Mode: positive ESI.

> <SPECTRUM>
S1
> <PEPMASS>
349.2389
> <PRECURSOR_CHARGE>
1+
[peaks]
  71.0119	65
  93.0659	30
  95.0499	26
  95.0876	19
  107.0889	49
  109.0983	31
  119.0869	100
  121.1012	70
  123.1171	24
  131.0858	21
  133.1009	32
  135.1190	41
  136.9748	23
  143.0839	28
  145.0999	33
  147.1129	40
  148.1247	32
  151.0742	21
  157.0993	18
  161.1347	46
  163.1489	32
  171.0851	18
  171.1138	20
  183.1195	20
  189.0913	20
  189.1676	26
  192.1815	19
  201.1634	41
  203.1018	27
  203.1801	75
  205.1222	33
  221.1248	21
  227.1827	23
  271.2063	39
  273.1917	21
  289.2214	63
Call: The ion is C21H33O4+. RT = 3.9 min

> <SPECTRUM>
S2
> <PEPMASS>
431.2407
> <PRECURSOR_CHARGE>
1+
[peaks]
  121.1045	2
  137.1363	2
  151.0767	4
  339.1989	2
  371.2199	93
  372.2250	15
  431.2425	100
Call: The ion is C23H36NaO6+. RT = 4.1 min

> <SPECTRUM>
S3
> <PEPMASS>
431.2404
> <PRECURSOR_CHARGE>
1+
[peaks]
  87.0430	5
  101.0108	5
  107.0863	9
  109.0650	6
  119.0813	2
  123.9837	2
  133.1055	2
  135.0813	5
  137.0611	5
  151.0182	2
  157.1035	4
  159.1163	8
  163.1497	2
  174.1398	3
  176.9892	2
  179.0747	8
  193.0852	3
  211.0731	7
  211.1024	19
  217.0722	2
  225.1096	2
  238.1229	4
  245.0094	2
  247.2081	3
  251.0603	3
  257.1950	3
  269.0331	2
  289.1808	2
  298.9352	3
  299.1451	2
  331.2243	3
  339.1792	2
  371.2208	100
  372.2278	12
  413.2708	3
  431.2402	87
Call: The ion is C23H36NaO6+. RT = 4.2 min

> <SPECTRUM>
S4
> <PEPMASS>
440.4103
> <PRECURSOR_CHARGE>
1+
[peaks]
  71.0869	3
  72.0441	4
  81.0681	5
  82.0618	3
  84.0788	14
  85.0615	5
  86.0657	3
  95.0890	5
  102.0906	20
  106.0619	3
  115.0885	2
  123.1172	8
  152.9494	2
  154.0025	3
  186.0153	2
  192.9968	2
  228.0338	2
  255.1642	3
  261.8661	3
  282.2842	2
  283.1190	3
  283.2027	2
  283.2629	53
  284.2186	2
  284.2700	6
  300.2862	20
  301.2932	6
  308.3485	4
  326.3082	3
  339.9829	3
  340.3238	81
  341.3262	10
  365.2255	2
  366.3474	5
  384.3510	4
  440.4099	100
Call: Likely formula C27H53NO3 ([M+H]+, ion C27H54NO3+). RT = 4.1 min.
Ranked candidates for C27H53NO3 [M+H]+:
- CCCCCCCCCCCCCCCC(=O)OCCN1C(C)(C)CC(O)CC1(C)C (in silico): 0.20
- other: 0.80

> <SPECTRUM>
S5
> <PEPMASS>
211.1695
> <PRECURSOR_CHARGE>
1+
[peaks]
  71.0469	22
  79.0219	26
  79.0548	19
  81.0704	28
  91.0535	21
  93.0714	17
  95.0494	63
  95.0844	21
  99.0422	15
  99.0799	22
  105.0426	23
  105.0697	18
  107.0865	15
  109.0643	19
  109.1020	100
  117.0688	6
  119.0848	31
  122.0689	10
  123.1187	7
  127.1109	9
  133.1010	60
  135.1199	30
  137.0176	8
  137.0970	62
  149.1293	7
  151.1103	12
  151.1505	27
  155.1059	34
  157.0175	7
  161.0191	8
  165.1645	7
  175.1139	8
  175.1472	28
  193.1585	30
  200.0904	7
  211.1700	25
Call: The ion is C13H23O2+. RT = 2.3 min

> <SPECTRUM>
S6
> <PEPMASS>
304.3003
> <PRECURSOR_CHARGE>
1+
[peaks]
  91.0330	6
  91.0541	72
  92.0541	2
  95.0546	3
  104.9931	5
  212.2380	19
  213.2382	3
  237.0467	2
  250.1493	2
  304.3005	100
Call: [M]+ of C21H38N: Benzododecinium, CCCCCCCCCCCC[N+](C)(C)Cc1ccccc1, or an isomer much like it. Class: Benzene and substituted derivatives. RT = 7.7 min.
Ranked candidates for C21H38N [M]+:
- Benzododecinium, CCCCCCCCCCCC[N+](C)(C)Cc1ccccc1: 0.47
- other: 0.53

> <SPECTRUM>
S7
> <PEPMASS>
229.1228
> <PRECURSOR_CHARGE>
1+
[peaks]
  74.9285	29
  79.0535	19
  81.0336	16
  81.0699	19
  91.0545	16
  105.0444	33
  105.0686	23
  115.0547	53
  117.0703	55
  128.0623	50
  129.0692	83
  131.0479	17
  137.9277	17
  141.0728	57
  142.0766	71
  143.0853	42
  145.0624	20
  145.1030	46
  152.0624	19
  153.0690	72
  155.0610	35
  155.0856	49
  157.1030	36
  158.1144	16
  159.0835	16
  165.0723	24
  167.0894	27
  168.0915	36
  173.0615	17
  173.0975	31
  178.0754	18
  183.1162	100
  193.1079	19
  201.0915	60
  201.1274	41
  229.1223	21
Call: The ion is C15H17O2+. RT = 3.5 min

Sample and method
Acquired on: Maxis II HD Bruker q-TOF
Run type: standard
Dataset: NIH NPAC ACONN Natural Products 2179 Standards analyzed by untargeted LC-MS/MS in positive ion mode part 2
